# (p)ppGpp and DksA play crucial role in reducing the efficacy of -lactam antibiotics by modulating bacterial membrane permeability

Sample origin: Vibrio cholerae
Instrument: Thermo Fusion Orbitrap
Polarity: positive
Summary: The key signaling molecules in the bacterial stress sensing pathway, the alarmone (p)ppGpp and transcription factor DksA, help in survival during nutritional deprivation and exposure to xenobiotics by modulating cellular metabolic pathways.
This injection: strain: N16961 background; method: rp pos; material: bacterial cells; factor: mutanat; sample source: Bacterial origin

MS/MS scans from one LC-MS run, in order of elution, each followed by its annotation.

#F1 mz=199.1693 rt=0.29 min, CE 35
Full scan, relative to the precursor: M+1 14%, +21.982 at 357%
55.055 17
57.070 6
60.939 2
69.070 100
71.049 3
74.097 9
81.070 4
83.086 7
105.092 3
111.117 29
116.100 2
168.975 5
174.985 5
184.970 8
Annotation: Composition C12H23O2+; not identified further. (p = 1.00).
Annotated peaks: m/z 111.117 C8H15+ | m/z 83.086 C6H11+ | m/z 69.070 C5H9+ | m/z 57.070 C4H9+ | m/z 55.055 C4H7+

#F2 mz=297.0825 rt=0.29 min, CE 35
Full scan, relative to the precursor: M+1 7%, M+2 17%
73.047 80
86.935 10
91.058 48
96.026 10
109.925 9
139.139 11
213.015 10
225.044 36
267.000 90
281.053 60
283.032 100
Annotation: Unknown.

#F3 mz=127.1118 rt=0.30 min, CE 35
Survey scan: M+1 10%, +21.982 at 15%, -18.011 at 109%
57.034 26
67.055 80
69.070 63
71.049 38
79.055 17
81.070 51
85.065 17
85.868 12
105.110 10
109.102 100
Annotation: Likely formula C8H14O ([M+H]+, ion C8H15O+). (p = 0.92).
Annotated peaks: m/z 109.102 C8H13+ | m/z 85.065 C5H9O+ | m/z 81.070 C6H9+ | m/z 79.055 C6H7+ | m/z 71.049 C4H7O+ | m/z 69.070 C5H9+ | m/z 67.055 C5H7+ | m/z 57.034 C3H5O+

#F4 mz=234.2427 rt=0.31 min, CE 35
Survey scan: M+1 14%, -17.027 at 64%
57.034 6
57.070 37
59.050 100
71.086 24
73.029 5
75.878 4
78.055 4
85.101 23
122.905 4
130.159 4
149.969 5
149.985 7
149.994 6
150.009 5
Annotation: Likely formula C13H28O2 ([M+NH4]+, ion C13H32NO2+). Class: Organooxygen compounds. (p = 0.90).
Annotated peaks: m/z 85.101 C6H13+ | m/z 71.086 C5H11+ | m/z 59.050 C3H7O+ | m/z 57.070 C4H9+ | m/z 57.034 C3H5O+

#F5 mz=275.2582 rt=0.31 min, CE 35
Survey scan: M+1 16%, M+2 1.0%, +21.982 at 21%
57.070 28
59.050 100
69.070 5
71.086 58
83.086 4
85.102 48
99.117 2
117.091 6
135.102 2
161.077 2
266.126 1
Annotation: Likely formula C16H34O3 ([M+H]+, ion C16H35O3+). (p = 0.99).
Possible structures for C16H34O3 [M+H]+ (probability): 0.11 1-(1-decoxypropan-2-yloxy)propan-2-ol, CCCCCCCCCCOCC(C)OCC(C)O | 0.08 CC(C)CCCC(C)CCOCC(C)OCC(C)O (in silico) | 0.81 other
Annotated peaks: m/z 117.091 C6H13O2+ | m/z 85.102 C6H13+ | m/z 71.086 C5H11+ | m/z 69.070 C5H9+ | m/z 59.050 C3H7O+ | m/z 57.070 C4H9+

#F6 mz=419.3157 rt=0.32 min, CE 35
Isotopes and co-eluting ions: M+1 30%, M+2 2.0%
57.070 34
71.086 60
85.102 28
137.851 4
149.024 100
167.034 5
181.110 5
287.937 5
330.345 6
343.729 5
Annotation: Formula C26H42O4 ([M+H]+), rings plus double bonds: 6. No structure assigned.
Annotated peaks: m/z 167.034 C8H7O4+ | m/z 149.024 C8H5O3+ | m/z 85.102 C6H13+ | m/z 71.086 C5H11+ | m/z 57.070 C4H9+

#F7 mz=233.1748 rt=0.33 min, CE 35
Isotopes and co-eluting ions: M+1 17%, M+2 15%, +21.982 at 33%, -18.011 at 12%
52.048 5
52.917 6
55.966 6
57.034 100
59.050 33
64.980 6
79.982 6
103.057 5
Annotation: Composition C12H25O4+; not identified further. (p = 0.91).
Possible structures (probability): 0.06 Tetrapropylene glycol, CC(O)COC(C)COC(C)COC(C)CO as [M+H-H2O]+ | 0.04 3-[3-(3-prop-2-enoxypropoxy)propoxy]propan-1-ol, C=CCOCCCOCCCOCCCO as [M+H]+ | 0.03 CC=COC(C)COCC(C)OCC(C)O as [M+H]+ (in silico) | 0.87 other
Annotated peaks: m/z 59.050 C3H7O+ | m/z 57.034 C3H5O+

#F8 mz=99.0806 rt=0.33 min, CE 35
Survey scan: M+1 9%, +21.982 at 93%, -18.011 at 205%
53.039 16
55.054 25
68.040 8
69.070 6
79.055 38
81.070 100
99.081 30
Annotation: Likely formula C6H10O ([M+H]+, ion C6H11O+). (p = 0.77).
Possible structures for C6H10O [M+H]+ (probability): 0.21 Cyclohexanone, O=C1CCCCC1 | 0.08 3-methylcyclopentanone, CC1CCC(=O)C1 | 0.07 4-hexen-3-one, CC=CC(=O)CC | 0.64 other
Annotated peaks: m/z 99.081 C6H11O+ precursor | m/z 81.070 C6H9+ | m/z 69.070 C5H9+ | m/z 55.054 C4H7+ | m/z 53.039 C4H5+

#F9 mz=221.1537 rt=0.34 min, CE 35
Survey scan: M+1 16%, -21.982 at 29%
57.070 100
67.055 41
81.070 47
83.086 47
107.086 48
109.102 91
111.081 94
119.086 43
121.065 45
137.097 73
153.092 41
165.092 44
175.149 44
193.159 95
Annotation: Composition C14H21O2+; not identified further. (p = 1.00).
Annotated peaks: m/z 193.159 C13H21O+ | m/z 175.149 C13H19+ | m/z 165.092 C10H13O2+ | m/z 153.092 C9H13O2+ | m/z 137.097 C9H13O+ | m/z 121.065 C8H9O+ | m/z 119.086 C9H11+ | m/z 111.081 C7H11O+ | m/z 109.102 C8H13+ | m/z 107.086 C8H11+ | m/z 83.086 C6H11+ | m/z 81.070 C6H9+ | m/z 67.055 C5H7+ | m/z 57.070 C4H9+

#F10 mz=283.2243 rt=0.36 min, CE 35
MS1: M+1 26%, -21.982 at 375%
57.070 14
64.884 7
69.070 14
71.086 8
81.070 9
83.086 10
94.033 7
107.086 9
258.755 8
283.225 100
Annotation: Likely formula C15H32O3 ([M+Na]+, ion C15H32NaO3+). This ion alone may not settle the call. (p = 0.90).
Annotated peaks: m/z 283.225 C15H32NaO3+ precursor | m/z 107.086 C8H11+ | m/z 83.086 C6H11+ | m/z 81.070 C6H9+ | m/z 71.086 C5H11+ | m/z 69.070 C5H9+ | m/z 57.070 C4H9+

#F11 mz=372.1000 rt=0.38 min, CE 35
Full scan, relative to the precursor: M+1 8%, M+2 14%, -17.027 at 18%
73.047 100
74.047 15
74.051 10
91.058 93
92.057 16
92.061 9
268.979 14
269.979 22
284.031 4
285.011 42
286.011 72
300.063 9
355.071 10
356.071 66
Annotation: Unassigned.

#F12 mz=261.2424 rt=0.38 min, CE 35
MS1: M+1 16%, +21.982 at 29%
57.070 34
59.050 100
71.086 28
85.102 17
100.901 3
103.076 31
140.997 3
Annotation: Likely formula C15H32O3 ([M+H]+, ion C15H33O3+). Class: Organooxygen compounds. (p = 0.97).
Possible structures for C15H32O3 [M+H]+ (probability): 0.45 1-[2-(2-methoxyethoxy)ethoxy]decane, CCCCCCCCCCOCCOCCOC | 0.55 other
Annotated peaks: m/z 103.076 C5H11O2+ | m/z 85.102 C6H13+ | m/z 71.086 C5H11+ | m/z 59.050 C3H7O+ | m/z 57.070 C4H9+

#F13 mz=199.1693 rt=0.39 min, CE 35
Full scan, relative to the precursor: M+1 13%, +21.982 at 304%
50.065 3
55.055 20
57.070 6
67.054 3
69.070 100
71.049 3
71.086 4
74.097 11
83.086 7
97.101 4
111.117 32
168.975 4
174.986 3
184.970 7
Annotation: Composition C12H23O2+; not identified further. (p = 1.00).
Annotated peaks: m/z 111.117 C8H15+ | m/z 83.086 C6H11+ | m/z 69.070 C5H9+ | m/z 57.070 C4H9+ | m/z 55.055 C4H7+

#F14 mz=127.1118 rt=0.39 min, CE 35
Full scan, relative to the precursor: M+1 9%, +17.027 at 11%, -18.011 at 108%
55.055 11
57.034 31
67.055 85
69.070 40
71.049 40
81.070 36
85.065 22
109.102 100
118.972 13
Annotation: Likely formula C8H14O ([M+H]+, ion C8H15O+). (p = 0.92).
Annotated peaks: m/z 109.102 C8H13+ | m/z 85.065 C5H9O+ | m/z 81.070 C6H9+ | m/z 71.049 C4H7O+ | m/z 69.070 C5H9+ | m/z 67.055 C5H7+ | m/z 57.034 C3H5O+ | m/z 55.055 C4H7+

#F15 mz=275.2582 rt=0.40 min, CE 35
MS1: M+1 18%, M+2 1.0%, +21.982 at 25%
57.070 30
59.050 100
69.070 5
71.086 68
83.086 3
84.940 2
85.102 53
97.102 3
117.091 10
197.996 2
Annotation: Likely formula C16H34O3 ([M+H]+, ion C16H35O3+). (p = 0.99).
Possible structures for C16H34O3 [M+H]+ (probability): 0.11 1-(1-decoxypropan-2-yloxy)propan-2-ol, CCCCCCCCCCOCC(C)OCC(C)O | 0.08 CC(C)CCCC(C)CCOCC(C)OCC(C)O (in silico) | 0.81 other
Annotated peaks: m/z 117.091 C6H13O2+ | m/z 85.102 C6H13+ | m/z 71.086 C5H11+ | m/z 69.070 C5H9+ | m/z 59.050 C3H7O+ | m/z 57.070 C4H9+

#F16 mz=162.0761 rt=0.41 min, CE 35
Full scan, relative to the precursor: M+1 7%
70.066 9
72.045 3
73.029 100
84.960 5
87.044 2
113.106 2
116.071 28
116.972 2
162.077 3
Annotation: Composition C6H12NO4+; not identified further. (p = 0.99).
Annotated peaks: m/z 162.077 C6H12NO4+ precursor | m/z 116.071 C5H10NO2+ | m/z 73.029 C3H5O2+ | m/z 70.066 C4H8N+

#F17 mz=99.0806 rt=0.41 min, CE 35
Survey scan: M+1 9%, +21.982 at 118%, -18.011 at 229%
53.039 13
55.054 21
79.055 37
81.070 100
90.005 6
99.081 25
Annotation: Likely formula C6H10O ([M+H]+, ion C6H11O+). (p = 0.78).
Possible structures for C6H10O [M+H]+ (probability): 0.21 Cyclohexanone, O=C1CCCCC1 | 0.08 3-methylcyclopentanone, CC1CCC(=O)C1 | 0.07 4-hexen-3-one, CC=CC(=O)CC | 0.64 other
Annotated peaks: m/z 99.081 C6H11O+ precursor | m/z 81.070 C6H9+ | m/z 55.054 C4H7+ | m/z 53.039 C4H5+

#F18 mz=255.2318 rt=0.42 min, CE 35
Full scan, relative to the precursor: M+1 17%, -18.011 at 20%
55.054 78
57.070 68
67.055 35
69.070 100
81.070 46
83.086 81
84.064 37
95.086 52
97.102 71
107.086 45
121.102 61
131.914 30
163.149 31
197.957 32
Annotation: Composition C16H31O2+; not identified further. (p = 1.00).
Annotated peaks: m/z 121.102 C9H13+ | m/z 107.086 C8H11+ | m/z 97.102 C7H13+ | m/z 95.086 C7H11+ | m/z 83.086 C6H11+ | m/z 81.070 C6H9+ | m/z 69.070 C5H9+ | m/z 67.055 C5H7+ | m/z 57.070 C4H9+ | m/z 55.054 C4H7+

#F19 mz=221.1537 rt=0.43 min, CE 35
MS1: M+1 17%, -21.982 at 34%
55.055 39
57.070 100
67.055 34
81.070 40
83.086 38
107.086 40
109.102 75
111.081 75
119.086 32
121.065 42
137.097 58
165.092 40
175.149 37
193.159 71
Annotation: Composition C14H21O2+; not identified further. (p = 1.00).
Annotated peaks: m/z 193.159 C13H21O+ | m/z 175.149 C13H19+ | m/z 165.092 C10H13O2+ | m/z 137.097 C9H13O+ | m/z 121.065 C8H9O+ | m/z 119.086 C9H11+ | m/z 111.081 C7H11O+ | m/z 109.102 C8H13+ | m/z 107.086 C8H11+ | m/z 83.086 C6H11+ | m/z 81.070 C6H9+ | m/z 67.055 C5H7+ | m/z 57.070 C4H9+ | m/z 55.055 C4H7+

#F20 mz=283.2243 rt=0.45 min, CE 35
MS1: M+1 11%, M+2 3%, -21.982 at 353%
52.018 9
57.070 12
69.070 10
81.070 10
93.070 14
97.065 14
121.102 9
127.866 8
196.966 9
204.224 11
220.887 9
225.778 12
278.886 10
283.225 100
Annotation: Likely formula C15H32O3 ([M+Na]+, ion C15H32NaO3+). Class: Organooxygen compounds. This ion alone may not settle the call. (p = 0.90).
Annotated peaks: m/z 283.225 C15H32NaO3+ precursor | m/z 121.102 C9H13+ | m/z 97.065 C6H9O+ | m/z 93.070 C7H9+ | m/z 81.070 C6H9+ | m/z 69.070 C5H9+ | m/z 57.070 C4H9+

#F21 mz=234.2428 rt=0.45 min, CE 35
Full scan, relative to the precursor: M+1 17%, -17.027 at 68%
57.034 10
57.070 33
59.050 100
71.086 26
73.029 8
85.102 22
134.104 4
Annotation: Likely formula C13H28O2 ([M+NH4]+, ion C13H32NO2+). Class: Organooxygen compounds. (p = 0.92).
Annotated peaks: m/z 85.102 C6H13+ | m/z 71.086 C5H11+ | m/z 59.050 C3H7O+ | m/z 57.070 C4H9+ | m/z 57.034 C3H5O+

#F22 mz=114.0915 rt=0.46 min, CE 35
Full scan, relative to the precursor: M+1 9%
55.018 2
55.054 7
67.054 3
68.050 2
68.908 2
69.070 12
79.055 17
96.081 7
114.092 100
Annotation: Composition C6H12NO+; not identified further. (p = 1.00).
Annotated peaks: m/z 114.092 C6H12NO+ precursor | m/z 96.081 C6H10N+ | m/z 79.055 C6H7+ | m/z 69.070 C5H9+ | m/z 68.050 C4H6N+ | m/z 67.054 C5H7+ | m/z 55.054 C4H7+ | m/z 55.018 C3H3O+

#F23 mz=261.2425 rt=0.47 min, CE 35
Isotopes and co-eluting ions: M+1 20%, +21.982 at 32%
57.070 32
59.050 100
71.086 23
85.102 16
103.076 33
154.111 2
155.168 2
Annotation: Likely formula C15H32O3 ([M+H]+, ion C15H33O3+). Class: Organooxygen compounds. (p = 0.97).
Possible structures for C15H32O3 [M+H]+ (probability): 0.45 1-[2-(2-methoxyethoxy)ethoxy]decane, CCCCCCCCCCOCCOCCOC | 0.55 other
Annotated peaks: m/z 103.076 C5H11O2+ | m/z 85.102 C6H13+ | m/z 71.086 C5H11+ | m/z 59.050 C3H7O+ | m/z 57.070 C4H9+

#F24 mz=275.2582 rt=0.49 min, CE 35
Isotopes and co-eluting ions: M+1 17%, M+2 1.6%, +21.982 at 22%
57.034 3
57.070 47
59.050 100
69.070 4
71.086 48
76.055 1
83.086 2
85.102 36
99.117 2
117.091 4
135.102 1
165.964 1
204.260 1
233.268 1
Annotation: Likely formula C16H34O3 ([M+H]+, ion C16H35O3+). (p = 0.99).
Possible structures for C16H34O3 [M+H]+ (probability): 0.11 1-(1-decoxypropan-2-yloxy)propan-2-ol, CCCCCCCCCCOCC(C)OCC(C)O | 0.08 CC(C)CCCC(C)CCOCC(C)OCC(C)O (in silico) | 0.81 other
Annotated peaks: m/z 117.091 C6H13O2+ | m/z 85.102 C6H13+ | m/z 71.086 C5H11+ | m/z 69.070 C5H9+ | m/z 59.050 C3H7O+ | m/z 57.070 C4H9+

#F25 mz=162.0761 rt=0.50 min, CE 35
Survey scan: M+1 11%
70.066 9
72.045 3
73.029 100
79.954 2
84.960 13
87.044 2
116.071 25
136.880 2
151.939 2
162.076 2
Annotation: Composition C6H12NO4+; not identified further. (p = 0.99).
Annotated peaks: m/z 162.076 C6H12NO4+ precursor | m/z 116.071 C5H10NO2+ | m/z 73.029 C3H5O2+ | m/z 70.066 C4H8N+

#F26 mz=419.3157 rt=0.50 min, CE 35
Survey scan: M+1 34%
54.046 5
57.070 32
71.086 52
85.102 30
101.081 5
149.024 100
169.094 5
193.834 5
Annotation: Formula only (level 4): C26H42O4, [M+H]+.
Annotated peaks: m/z 149.024 C8H5O3+ | m/z 85.102 C6H13+ | m/z 71.086 C5H11+ | m/z 57.070 C4H9+

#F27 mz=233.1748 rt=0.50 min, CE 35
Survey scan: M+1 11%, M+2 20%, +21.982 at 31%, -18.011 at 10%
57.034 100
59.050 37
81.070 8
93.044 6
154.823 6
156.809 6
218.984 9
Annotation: Composition C12H25O4+; not identified further. (p = 0.98).
Possible structures (probability): 0.05 C=CCOCC(C)OCC(C)OCC(C)O as [M+H]+ | 0.05 Tetrapropylene glycol, CC(O)COC(C)COC(C)COC(C)CO as [M+H-H2O]+ | 0.90 other
Annotated peaks: m/z 81.070 C6H9+ | m/z 59.050 C3H7O+ | m/z 57.034 C3H5O+

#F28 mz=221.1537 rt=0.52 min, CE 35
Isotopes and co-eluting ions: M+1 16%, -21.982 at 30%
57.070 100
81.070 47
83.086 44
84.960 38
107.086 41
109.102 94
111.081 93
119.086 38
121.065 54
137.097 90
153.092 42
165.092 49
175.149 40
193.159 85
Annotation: Composition C14H21O2+; not identified further. (p = 1.00).
Annotated peaks: m/z 193.159 C13H21O+ | m/z 175.149 C13H19+ | m/z 165.092 C10H13O2+ | m/z 153.092 C9H13O2+ | m/z 137.097 C9H13O+ | m/z 121.065 C8H9O+ | m/z 119.086 C9H11+ | m/z 111.081 C7H11O+ | m/z 109.102 C8H13+ | m/z 107.086 C8H11+ | m/z 83.086 C6H11+ | m/z 81.070 C6H9+ | m/z 57.070 C4H9+

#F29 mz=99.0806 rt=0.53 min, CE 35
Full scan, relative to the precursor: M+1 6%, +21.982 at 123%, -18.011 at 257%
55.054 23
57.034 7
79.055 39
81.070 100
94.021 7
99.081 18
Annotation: Likely formula C6H10O ([M+H]+, ion C6H11O+). (p = 0.78).
Possible structures for C6H10O [M+H]+ (probability): 0.21 Cyclohexanone, O=C1CCCCC1 | 0.08 3-methylcyclopentanone, CC1CCC(=O)C1 | 0.07 4-hexen-3-one, CC=CC(=O)CC | 0.64 other
Annotated peaks: m/z 99.081 C6H11O+ precursor | m/z 81.070 C6H9+ | m/z 57.034 C3H5O+ | m/z 55.054 C4H7+

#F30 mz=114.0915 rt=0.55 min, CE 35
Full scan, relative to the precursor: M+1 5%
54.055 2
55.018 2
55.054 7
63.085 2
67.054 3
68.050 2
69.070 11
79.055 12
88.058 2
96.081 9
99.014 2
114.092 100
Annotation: Composition C6H12NO+; not identified further. (p = 1.00).
Annotated peaks: m/z 114.092 C6H12NO+ precursor | m/z 96.081 C6H10N+ | m/z 79.055 C6H7+ | m/z 69.070 C5H9+ | m/z 68.050 C4H6N+ | m/z 67.054 C5H7+ | m/z 55.054 C4H7+ | m/z 55.018 C3H3O+

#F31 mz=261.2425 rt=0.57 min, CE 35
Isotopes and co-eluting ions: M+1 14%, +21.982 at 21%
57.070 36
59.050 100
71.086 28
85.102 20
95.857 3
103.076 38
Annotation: Likely formula C15H32O3 ([M+H]+, ion C15H33O3+). Class: Organooxygen compounds. (p = 0.97).
Possible structures for C15H32O3 [M+H]+ (probability): 0.45 1-[2-(2-methoxyethoxy)ethoxy]decane, CCCCCCCCCCOCCOCCOC | 0.55 other
Annotated peaks: m/z 103.076 C5H11O2+ | m/z 85.102 C6H13+ | m/z 71.086 C5H11+ | m/z 59.050 C3H7O+ | m/z 57.070 C4H9+

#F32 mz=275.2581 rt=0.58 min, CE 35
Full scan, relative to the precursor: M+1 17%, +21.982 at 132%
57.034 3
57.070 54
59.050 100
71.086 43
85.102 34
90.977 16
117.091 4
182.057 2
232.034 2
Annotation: Likely formula C16H34O3 ([M+H]+, ion C16H35O3+). (p = 0.98).
Possible structures for C16H34O3 [M+H]+ (probability): 0.11 1-(1-decoxypropan-2-yloxy)propan-2-ol, CCCCCCCCCCOCC(C)OCC(C)O | 0.08 CC(C)CCCC(C)CCOCC(C)OCC(C)O (in silico) | 0.81 other
Annotated peaks: m/z 117.091 C6H13O2+ | m/z 85.102 C6H13+ | m/z 71.086 C5H11+ | m/z 59.050 C3H7O+ | m/z 57.070 C4H9+

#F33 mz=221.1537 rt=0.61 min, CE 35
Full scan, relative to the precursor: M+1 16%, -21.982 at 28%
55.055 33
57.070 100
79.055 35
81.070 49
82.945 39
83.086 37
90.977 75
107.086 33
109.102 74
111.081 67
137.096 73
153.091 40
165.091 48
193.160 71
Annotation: Composition C14H21O2+; not identified further. (p = 0.97).
Annotated peaks: m/z 193.160 C13H21O+ | m/z 165.091 C10H13O2+ | m/z 153.091 C9H13O2+ | m/z 137.096 C9H13O+ | m/z 111.081 C7H11O+ | m/z 109.102 C8H13+ | m/z 107.086 C8H11+ | m/z 83.086 C6H11+ | m/z 81.070 C6H9+ | m/z 79.055 C6H7+ | m/z 57.070 C4H9+ | m/z 55.055 C4H7+
